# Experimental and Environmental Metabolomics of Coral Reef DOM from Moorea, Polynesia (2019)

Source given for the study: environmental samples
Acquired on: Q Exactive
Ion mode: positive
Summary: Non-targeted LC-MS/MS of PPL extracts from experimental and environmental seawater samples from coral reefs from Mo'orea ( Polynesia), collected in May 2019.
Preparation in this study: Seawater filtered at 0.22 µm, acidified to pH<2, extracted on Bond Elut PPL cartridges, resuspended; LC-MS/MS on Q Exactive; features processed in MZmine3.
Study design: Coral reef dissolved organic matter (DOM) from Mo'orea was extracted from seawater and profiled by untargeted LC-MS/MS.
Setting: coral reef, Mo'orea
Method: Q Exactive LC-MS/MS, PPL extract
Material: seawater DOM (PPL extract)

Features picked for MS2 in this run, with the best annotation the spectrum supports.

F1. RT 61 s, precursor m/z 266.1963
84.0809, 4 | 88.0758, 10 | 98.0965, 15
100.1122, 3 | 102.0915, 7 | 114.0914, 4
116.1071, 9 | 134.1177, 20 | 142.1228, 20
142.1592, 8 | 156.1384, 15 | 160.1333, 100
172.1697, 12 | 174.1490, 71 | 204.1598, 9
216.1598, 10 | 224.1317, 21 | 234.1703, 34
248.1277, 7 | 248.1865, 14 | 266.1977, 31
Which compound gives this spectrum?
Ion formula C12H28NO5+; adduct and structure open.
Annotated peaks: 84.0809 C5H10N+; 88.0758 C4H10NO+; 98.0965 C6H12N+; 102.0915 C5H12NO+; 116.1071 C6H14NO+; 134.1177 C6H16NO2+; 142.1228 C8H16NO+; 142.1592 C9H20N+; 156.1384 C9H18NO+; 160.1333 C8H18NO2+; 172.1697 C10H22NO+ loss of C2H6O4; 174.1490 C9H20NO2+ loss of C3H8O3; 204.1598 C10H22NO3+ loss of C2H6O2; 216.1598 C11H22NO3+ loss of CH6O2; 234.1703 C11H24NO4+ loss of CH4O; 248.1865 C12H26NO4+ loss of H2O; 266.1977 C12H28NO5+ precursor

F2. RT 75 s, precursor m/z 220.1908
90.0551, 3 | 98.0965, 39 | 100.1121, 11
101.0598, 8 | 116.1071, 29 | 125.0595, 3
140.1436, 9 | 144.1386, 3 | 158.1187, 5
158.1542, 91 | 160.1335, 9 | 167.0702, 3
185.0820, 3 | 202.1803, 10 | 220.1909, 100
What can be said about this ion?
Ion formula C11H26NO3+; adduct and structure open.
Annotated peaks: 98.0965 C6H12N+; 100.1121 C6H14N+; 101.0598 C5H9O2+; 116.1071 C6H14NO+; 140.1436 C9H18N+ loss of C2H8O3; 158.1187 C8H16NO2+ loss of C3H10O; 158.1542 C9H20NO+ loss of C2H6O2; 160.1335 C8H18NO2+ loss of C3H8O; 202.1803 C11H24NO2+ loss of H2O; 220.1909 C11H26NO3+ precursor

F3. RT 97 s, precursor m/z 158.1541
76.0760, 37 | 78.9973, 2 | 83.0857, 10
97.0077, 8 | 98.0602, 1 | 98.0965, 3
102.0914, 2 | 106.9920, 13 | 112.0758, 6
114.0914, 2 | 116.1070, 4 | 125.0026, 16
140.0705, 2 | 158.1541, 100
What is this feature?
Likely formula C9H19NO ([M+H]+, ion C9H20NO+).
Annotated peaks: 76.0760 C3H10NO+ loss of C6H10; 83.0857 C6H11+ loss of C3H9NO; 98.0965 C6H12N+ loss of C3H8O; 102.0914 C5H12NO+ loss of C4H8; 114.0914 C6H12NO+ loss of C3H8; 116.1070 C6H14NO+ loss of C3H6; 158.1541 C9H20NO+ precursor

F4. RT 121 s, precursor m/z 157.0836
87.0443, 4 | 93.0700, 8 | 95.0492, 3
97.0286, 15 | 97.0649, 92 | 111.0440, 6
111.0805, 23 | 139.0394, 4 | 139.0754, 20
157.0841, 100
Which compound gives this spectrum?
Likely formula C6H14O3 ([M+Na]+, ion C6H14NaO3+). This ion alone may not settle the call.
Annotated peaks: 87.0443 C4H7O2+ loss of C2H7NaO; 97.0649 C6H9O+ loss of H5NaO2; 157.0841 C6H14NaO3+ precursor

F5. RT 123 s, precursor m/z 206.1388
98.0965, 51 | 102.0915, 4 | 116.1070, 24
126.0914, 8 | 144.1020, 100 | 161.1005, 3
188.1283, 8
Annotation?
Ion formula C9H20NO4+; adduct and structure open.
Annotated peaks: 98.0965 C6H12N+; 116.1070 C6H14NO+ loss of C3H6O3; 126.0914 C7H12NO+ loss of C2H8O3; 144.1020 C7H14NO2+ loss of C2H6O2; 188.1283 C9H18NO3+ loss of H2O
